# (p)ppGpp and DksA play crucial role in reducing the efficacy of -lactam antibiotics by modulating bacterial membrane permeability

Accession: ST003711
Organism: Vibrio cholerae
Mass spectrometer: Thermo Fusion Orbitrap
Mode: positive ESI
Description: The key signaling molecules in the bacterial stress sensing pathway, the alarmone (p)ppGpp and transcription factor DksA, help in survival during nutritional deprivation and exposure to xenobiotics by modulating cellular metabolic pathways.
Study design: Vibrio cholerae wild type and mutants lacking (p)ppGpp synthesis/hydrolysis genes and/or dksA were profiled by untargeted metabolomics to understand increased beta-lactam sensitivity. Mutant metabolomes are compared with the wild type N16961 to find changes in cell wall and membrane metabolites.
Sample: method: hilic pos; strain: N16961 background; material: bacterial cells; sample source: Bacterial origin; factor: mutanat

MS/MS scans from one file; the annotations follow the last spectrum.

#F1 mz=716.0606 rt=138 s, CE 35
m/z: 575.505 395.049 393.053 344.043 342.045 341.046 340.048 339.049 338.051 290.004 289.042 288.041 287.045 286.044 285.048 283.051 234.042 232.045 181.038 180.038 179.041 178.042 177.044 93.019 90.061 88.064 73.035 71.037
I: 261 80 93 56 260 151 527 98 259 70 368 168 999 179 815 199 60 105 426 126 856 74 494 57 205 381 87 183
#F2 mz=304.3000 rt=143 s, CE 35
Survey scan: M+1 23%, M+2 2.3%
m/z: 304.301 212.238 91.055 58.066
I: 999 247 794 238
ann: [precursor] [C14H30N+] [C7H7+] [C3H8N+]
#F3 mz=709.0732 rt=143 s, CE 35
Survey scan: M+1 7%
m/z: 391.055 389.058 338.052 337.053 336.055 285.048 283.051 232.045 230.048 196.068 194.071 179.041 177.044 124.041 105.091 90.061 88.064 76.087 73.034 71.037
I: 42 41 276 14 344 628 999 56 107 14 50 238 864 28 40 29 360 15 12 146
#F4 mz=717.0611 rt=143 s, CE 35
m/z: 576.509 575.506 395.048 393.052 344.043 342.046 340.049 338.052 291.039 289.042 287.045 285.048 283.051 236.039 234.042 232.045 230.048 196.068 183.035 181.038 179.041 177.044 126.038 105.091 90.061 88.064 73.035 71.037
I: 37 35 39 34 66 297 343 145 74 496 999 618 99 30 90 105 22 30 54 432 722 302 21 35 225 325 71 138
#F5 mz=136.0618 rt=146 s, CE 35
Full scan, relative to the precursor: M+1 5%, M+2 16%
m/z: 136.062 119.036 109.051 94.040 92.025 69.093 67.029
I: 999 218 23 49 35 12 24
ann: [precursor] [C5H3N4+] [C4H5N4+] [C4H4N3+] [C4H2N3+] - [C3H3N2+]
#F6 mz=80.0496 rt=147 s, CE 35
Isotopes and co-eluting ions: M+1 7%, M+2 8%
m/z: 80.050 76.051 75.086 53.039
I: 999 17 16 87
ann: [precursor] - - [C4H5+]
#F7 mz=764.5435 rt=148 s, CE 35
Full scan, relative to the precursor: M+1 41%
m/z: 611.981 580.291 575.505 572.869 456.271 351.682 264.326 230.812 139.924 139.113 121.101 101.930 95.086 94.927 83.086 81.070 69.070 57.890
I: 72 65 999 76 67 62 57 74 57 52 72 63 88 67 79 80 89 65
ann: - - [C37H67O4+] - - - - - - [C9H15O+] [C9H13+] - [C7H11+] - [C6H11+] [C6H9+] [C5H9+] -
#F8 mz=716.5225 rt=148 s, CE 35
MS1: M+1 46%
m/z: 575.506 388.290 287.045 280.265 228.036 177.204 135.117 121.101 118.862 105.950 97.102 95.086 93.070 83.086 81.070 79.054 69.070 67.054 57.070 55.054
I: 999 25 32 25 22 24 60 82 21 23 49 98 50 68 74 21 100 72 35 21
ann: [C37H67O4+] - - - - - [C10H15+] [C9H13+] - - [C7H13+] [C7H11+] [C7H9+] [C6H11+] [C6H9+] - [C5H9+] [C5H7+] - -

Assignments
F1 (716.0606): No annotation.
F2 (304.3000): Benzododecinium, CCCCCCCCCCCC[N+](C)(C)Cc1ccccc1 or a close isomer (C21H38N, [M]+). Class: Benzene and substituted derivatives. (p = 0.97).
Candidates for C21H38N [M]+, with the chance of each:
  Benzododecinium, CCCCCCCCCCCC[N+](C)(C)Cc1ccccc1: 0.97
  none of these: 0.03
F3 (709.0732): Unknown.
F4 (717.0611): No annotation.
F5 (136.0618): Level 2: Adenine | C5H5N5 | [M+H]+ | Nc1ncnc2[nH]cnc12
F6 (80.0496): Ion formula C5H6N+; adduct and structure open. May be an in-source fragment.
F7 (764.5435): Fragments are those of a phosphatidylglycerol (or its isomer BMP). Mass fits PG 34:2, C40H75O10P, as [M+NH4]+.
F8 (716.5225): [M+H]+ of PE 34:2, C39H74NO8P (rule-based lipid annotation).
